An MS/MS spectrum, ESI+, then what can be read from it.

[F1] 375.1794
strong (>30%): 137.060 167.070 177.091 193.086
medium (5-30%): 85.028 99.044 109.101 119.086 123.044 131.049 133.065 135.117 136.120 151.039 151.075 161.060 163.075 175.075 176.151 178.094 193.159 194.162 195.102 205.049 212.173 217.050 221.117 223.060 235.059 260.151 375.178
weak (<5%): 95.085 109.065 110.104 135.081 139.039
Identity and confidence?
Ion formula C21H27O6+; adduct and structure open. (p = 1.00). Observed at 199 s.

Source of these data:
Source given for the study: built environment
Instrument: Q Exactive
Preparation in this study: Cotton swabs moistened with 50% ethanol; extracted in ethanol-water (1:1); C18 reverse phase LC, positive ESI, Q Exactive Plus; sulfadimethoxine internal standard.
Sample metadata: surface location: elevatorFloor; material: linoleum surface swab; extract: 50% ethanol; method: C18 positive ESI Q Exactive Plus; setting: office building
Title: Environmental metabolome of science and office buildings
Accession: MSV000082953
